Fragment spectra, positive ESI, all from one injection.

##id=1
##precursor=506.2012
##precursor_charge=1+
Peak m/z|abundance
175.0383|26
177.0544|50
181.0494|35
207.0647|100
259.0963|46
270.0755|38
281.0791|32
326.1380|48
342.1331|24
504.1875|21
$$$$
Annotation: Likely formula C25H31NO10 ([M+H]+, ion C25H32NO10+). Eluted at 2.2 min.
Peaks: 175.0383 = C10H7O3+ | 177.0544 = C10H9O3+ | 181.0494 = C9H9O4+ | 207.0647 = C11H11O4+ | 259.0963 = C15H15O4+ | 270.0755 = C15H12NO4+ | 281.0791 = C17H13O4+ | 326.1380 = C19H20NO4+ | 342.1331 = C19H20NO5+
Ranked candidates for C25H31NO10 [M+H]+: COc1cc(C=CC(=O)OCC2OC(Oc3ccc(CCN)cc3)C(O)C(O)C2O)cc(OC)c1O (in silico) (16%) | COc1cc(C=CC(=O)NCCc2ccc(OC3OC(CO)C(O)C(O)C3O)cc2)cc(OC)c1O (in silico) (4%) | something else (80%)

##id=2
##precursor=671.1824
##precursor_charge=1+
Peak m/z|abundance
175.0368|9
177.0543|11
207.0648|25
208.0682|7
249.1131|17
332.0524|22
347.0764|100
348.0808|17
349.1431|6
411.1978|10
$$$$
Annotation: Likely formula C29H34O18 ([M+H]+, ion C29H35O18+). Class: Flavonoids. Eluted at 2.3 min.
Peaks: 177.0543 = C10H9O3+ | 207.0648 = C11H11O4+ | 332.0524 = C16H12O8+• | 347.0764 = C17H15O8+ | 349.1431 = C22H21O4+

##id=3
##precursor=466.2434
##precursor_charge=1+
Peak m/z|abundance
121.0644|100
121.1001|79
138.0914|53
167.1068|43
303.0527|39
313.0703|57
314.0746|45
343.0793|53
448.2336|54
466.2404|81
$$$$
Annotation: Composition C24H36NO8+; not identified further. Eluted at 2.4 min.
Peaks: 121.0644 = C8H9O+ | 121.1001 = C9H13+ | 138.0914 = C8H12NO+ | 167.1068 = C10H15O2+ | 448.2336 = C24H34NO7+ (H2O lost) | 466.2404 = C24H36NO8+ (precursor)
Ranked candidates for C24H35NO8 [M+H]+: COCCC(CC1(C(=O)NC(COCc2cccc(OC)c2)CC(=O)O)CCCC1)C(=O)O (9%) | O=C(C=CC=CCCCCCOC1OC(CO)C(O)C(O)C1O)NCCc1ccc(O)cc1 (in silico) (8%) | COCCC(CC1(C(=O)NC(COCc2ccc(OC)cc2)CC(=O)O)CCCC1)C(=O)O (6%) | something else (77%)

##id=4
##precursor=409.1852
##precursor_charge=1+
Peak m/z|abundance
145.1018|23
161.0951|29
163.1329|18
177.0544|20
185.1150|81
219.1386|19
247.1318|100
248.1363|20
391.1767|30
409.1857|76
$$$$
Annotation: Composition C21H29O8+; not identified further. Eluted at 2.4 min.
Peaks: 145.1018 = C11H13+ | 161.0951 = C11H13O+ | 163.1329 = C8H19O3+ | 177.0544 = C10H9O3+ | 219.1386 = C14H19O2+ | 247.1318 = C15H19O3+ | 409.1857 = C21H29O8+ (precursor)

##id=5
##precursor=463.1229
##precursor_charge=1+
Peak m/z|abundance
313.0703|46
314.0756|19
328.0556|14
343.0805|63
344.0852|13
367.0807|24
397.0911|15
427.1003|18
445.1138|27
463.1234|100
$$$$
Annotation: Composition C22H23O11+; not identified further. Eluted at 2.5 min.
Peaks: 313.0703 = C17H13O6+ | 328.0556 = C17H12O7+• | 343.0805 = C18H15O7+ | 367.0807 = C20H15O7+ (C2H8O4 lost) | 397.0911 = C21H17O8+ (CH6O3 lost) | 427.1003 = C22H19O9+ (2 H2O lost) | 445.1138 = C22H21O10+ (H2O lost) | 463.1234 = C22H23O11+ (precursor)

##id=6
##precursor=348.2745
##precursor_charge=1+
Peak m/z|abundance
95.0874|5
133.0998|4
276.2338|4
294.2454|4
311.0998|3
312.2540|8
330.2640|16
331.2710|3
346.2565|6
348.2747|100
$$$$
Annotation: Likely formula C18H37NO5 ([M+H]+, ion C18H38NO5+). Eluted at 2.5 min.
Peaks: 312.2540 = C18H34NO3+ (2 H2O lost) | 330.2640 = C18H36NO4+ (H2O lost) | 348.2747 = C18H38NO5+ (precursor)

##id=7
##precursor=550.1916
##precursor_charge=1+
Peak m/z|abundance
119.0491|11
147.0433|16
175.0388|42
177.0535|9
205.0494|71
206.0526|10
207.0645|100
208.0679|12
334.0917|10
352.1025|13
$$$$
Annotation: Likely formula C26H31NO12 ([M+H]+, ion C26H32NO12+). Eluted at 2.7 min.
Peaks: 119.0491 = C8H7O+ | 147.0433 = C9H7O2+ | 175.0388 = C10H7O3+ | 177.0535 = C10H9O3+ | 205.0494 = C11H9O4+ | 207.0645 = C11H11O4+ | 334.0917 = C16H16NO7+ | 352.1025 = C16H18NO8+
Ranked candidates for C26H31NO12 [M+H]+: COc1cc(C(O)C(CO)Oc2c(OC)cc(C=CC(=O)NC(CCC(=O)O)C(=O)O)cc2OC)ccc1O (in silico) (15%) | something else (85%)

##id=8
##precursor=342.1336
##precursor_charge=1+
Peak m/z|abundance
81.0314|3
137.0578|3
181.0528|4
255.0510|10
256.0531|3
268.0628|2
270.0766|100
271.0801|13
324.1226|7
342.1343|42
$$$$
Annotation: Likely formula C19H19NO5 ([M+H]+, ion C19H20NO5+). Eluted at 2.9 min.
Peaks: 270.0766 = C15H12NO4+ (C4H8O lost) | 324.1226 = C19H18NO4+ (H2O lost) | 342.1343 = C19H20NO5+ (precursor)

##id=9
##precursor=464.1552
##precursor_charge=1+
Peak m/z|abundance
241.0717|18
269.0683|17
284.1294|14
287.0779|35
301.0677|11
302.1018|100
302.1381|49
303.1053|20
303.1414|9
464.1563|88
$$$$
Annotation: Likely formula C22H25NO10 ([M+H]+, ion C22H26NO10+). Eluted at 3.1 min.
Peaks: 241.0717 = C14H11NO3+• | 269.0683 = C15H11NO4+• | 287.0779 = C15H13NO5+• | 302.1018 = C16H16NO5+ | 302.1381 = C17H20NO4+ | 464.1563 = C22H26NO10+ (precursor)

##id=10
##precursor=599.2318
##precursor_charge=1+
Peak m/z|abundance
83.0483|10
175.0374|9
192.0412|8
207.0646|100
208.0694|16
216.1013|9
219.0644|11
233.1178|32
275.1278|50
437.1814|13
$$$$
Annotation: Composition C28H39O14+; not identified further. Eluted at 3.1 min.
Peaks: 83.0483 = C5H7O+ | 207.0646 = C11H11O4+ | 219.0644 = C12H11O4+ | 233.1178 = C14H17O3+ | 275.1278 = C16H19O4+ | 437.1814 = C22H29O9+

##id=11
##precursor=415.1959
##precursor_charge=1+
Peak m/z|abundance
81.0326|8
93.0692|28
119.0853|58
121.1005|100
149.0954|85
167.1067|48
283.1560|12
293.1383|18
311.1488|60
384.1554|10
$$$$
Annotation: Composition C20H31O9+; not identified further. Eluted at 3.1 min.
Peaks: 81.0326 = C5H5O+ | 93.0692 = C7H9+ | 119.0853 = C9H11+ | 121.1005 = C9H13+ | 149.0954 = C10H13O+ | 167.1067 = C10H15O2+ | 293.1383 = C16H21O5+ | 311.1488 = C16H23O6+

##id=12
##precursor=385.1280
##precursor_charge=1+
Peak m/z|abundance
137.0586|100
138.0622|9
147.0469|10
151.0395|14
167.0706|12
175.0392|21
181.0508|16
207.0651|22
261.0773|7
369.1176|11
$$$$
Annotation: Composition C21H21O7+; not identified further. Eluted at 3.1 min.
Peaks: 137.0586 = C8H9O2+ | 151.0395 = C8H7O3+ | 167.0706 = C9H11O3+ | 175.0392 = C10H7O3+ | 207.0651 = C11H11O4+

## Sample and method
Sample origin: Citrus sinensis
MS platform: maXis 4G
Preparation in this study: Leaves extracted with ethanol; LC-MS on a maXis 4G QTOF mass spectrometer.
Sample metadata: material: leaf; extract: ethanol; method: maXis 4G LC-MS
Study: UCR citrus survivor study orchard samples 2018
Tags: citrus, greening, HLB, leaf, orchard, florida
